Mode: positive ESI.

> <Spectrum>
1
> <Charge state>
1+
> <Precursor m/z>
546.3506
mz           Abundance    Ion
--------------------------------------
487.2779     1000         C23H45NaO7P+ (loss of C3H9N)
104.1078     404          C5H14NO+
146.9820     319          C2H5NaO4P+
341.3017     252
488.2812     238
546.3482     66           precursor
86.0980      50
342.3079     49
489.2835     44
176.9912     36
443.2541     33
363.2824     25
$$$$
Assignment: Lipid LPC 18:0 (C26H54NO7P, [M+Na]+), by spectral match. The spectrum gives chain length, not branching or attachment site. tR 7.2 min.

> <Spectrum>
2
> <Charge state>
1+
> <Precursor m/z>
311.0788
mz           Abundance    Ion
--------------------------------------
156.0771     1000         C6H10N3O2+ (loss of C6H5NO2S)
108.0449     688          C6H6NO+
92.0503      346          C6H6N+
154.0610     258          C6H8N3O2+ (loss of C6H7NO2S)
173.0571     231          C6H9N2O4+ (loss of C6H6N2S)
141.0523     155          C5H7N3O2+•
156.0110     142          C6H6NO2S+ (loss of C6H9N3O2)
157.0795     134
110.0603     70           C6H8NO+
109.0464     56
127.0497     52           C5H7N2O2+ (loss of C7H8N2O2S)
124.0505     46           C5H6N3O+ (loss of C7H9NO3S)
99.0586      42
230.0807     38
120.0541     37
174.0624     35
145.0640     30
155.0693     30
$$$$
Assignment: Sulfadimethoxine, C12H14N4O4S, [M+H]+, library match (level 2). SMILES COc1cc(NS(=O)(=O)c2ccc(N)cc2)nc(OC)n1 The isomer Sulfadoxine (COc1ncnc(NS(=O)(=O)c2ccc(N)cc2)c1OC) fits about as well. tR 4.3 min.

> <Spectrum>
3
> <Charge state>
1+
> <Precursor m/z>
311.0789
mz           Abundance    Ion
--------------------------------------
156.0773     1000         C6H10N3O2+ (*Nc1cc(OC)nc(OC)n1)
108.0452     759          C6H6NO+
92.0502      371          C6H6N+ (*c1ccc(N)cc1)
154.0603     229          C6H8N3O2+ (*Nc1cc(OC)nc(OC)n1)
141.0538     174
173.0594     158
156.0138     114
125.0597     100          C7H9O2+ (loss of C5H6N4O2S)
93.0568      79
245.1019     79           C12H13N4O2+ (loss of H2O2S)
126.0678     76
157.0789     67
110.0628     63
218.0226     60           C6H8N3O4S+ (*S(=O)(=O)Nc1cc(OC)nc(OC)n1)
155.0676     49
145.0655     47
230.0784     47
140.0446     45           C5H6N3O2+ (loss of C7H9NO2S)
$$$$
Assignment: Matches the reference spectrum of Sulfadimethoxine. Formula C12H14N4O4S, ion [M+H]+, structure COc1cc(NS(=O)(=O)c2ccc(N)cc2)nc(OC)n1. tR 4.3 min.

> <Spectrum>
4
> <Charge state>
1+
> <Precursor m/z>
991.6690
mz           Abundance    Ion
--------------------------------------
496.3378     1000
184.0718     803
497.3375     324
991.6681     286          precursor
518.3193     143
498.3358     85
198.0936     50
104.1106     48
124.9987     44           C4HN2O3+
519.3271     44
510.3440     42
185.0737     38
520.3409     36
528.3102     28
940.0131     28
732.3098     27
716.7335     26
523.2089     25
$$$$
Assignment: The ion is C48H101N2O14P2+. Class: Glycerophospholipids. tR 6.5 min.

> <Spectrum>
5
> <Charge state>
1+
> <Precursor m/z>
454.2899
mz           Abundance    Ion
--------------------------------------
313.2727     1000         C19H37O3+ (loss of C2H8NO4P)
314.2755     290
282.2785     176          C18H36NO+ (loss of C3H9O6P)
315.2747     106
98.9834      101          H4O4P+
95.0859      87           C7H11+
257.2442     85
283.2736     77
155.0109     74           C3H8O5P+
136.0884     66
123.1171     64           C9H15+
139.0731     64
142.0295     60
86.0987      59
111.1170     53           C8H15+
344.1708     51
85.1005      50           C6H13+
216.0564     50
$$$$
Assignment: lysophosphatidylethanolamine; LPE 16:0; C21H44NO7P; [M+H]+. Branching and the place of the chain on the backbone are not determined. tR 6.6 min.

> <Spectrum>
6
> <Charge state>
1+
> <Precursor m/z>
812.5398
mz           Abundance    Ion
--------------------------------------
184.0732     1000
753.4661     120          C41H70O10P+ (loss of C3H9N)
629.4737     101
812.5353     101          precursor
103.0738     83
185.0728     53
147.1020     44           C7H15O3+
630.4816     40
754.4722     39
339.2886     39
189.1463     38
205.1393     38
191.1263     37
133.0860     35
195.1128     34
505.3046     34
226.9456     33
404.9128     30
$$$$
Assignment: C44H79NO10P+; most likely C44H78NO10P as [M+H]+. No structure assigned. tR 8.7 min.

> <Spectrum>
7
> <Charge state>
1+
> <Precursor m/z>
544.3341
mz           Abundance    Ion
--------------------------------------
485.2616     1000         C23H43NaO7P+ (loss of C3H9N)
104.1078     455          C5H14NO+
146.9807     274
486.2628     219
339.2872     191          C19H40NaO3+
184.0721     128
544.3357     109          precursor
361.2710     60
105.1119     57
340.2920     44
487.2735     41
98.9852      41
173.0202     41
441.2382     36           C21H39NaO6P+ (loss of C5H13NO)
164.9915     33
119.0851     24
269.2238     22
457.2295     21
$$$$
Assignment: C26H52NO7P, [M+Na]+: LPC 18:1 or an isomer (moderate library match). tR 6.7 min.

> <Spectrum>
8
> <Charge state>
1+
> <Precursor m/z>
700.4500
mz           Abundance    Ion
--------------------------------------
184.0734     1000
517.3856     604
641.3669     289
146.9798     208          C3HNO6+•
700.4537     204          precursor
642.3790     166          C31H58NNaO9P+ (loss of C4H10)
518.3902     149
519.3961     117
495.4079     72
341.2946     65
439.3395     60
496.4110     60
86.0978      53           C5H12N+
209.0421     49           C8H10NaO5+
175.0781     48
159.0984     46
357.0989     46
387.1171     46           C15H25NaO8P+
$$$$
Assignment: The ion is C35H68NNaO9P+. tR 8.4 min.

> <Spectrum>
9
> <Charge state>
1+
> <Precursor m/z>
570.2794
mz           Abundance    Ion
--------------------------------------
184.0723     1000
385.2675     224
104.1081     199          C5H14NO+
207.9961     141
173.0189     73
91.0528      69
98.9866      63
133.0994     60
481.2337     56           C25H38O7P+ (loss of C3H7NO2)
550.3257     55
386.2722     53
86.0949      50
169.1058     44
105.0736     43
119.0837     43
185.0744     40
568.3323     36
212.1502     35
$$$$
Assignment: C28H45NO9P+; most likely C28H44NO9P as [M+H]+. No structure assigned. tR 6.5 min.

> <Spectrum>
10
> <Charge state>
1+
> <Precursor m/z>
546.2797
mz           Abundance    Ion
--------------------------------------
184.0733     1000
361.2718     150          C23H37O3+ (loss of C3H8NO6P)
104.1085     106
185.0757     82
203.1800     64           C15H23+
173.0180     55
98.9865      49
269.2244     44
147.1156     39
124.9996     38
95.0875      38
544.3419     38
119.0843     36
88.0390      34
157.0983     34
287.2355     31
91.0556      31
171.1154     28
$$$$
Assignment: C26H45NO9P+; most likely C26H44NO9P as [M+H]+. No structure assigned. Class: Glycerophospholipids. tR 6.5 min.

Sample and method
Species: Mus musculus
Mass spectrometer: maXis 4G
Extract: methanol-water (7:3)
Treatment: vehicle
Material: blood
Dataset: Bile acids gavage experiment
MassIVE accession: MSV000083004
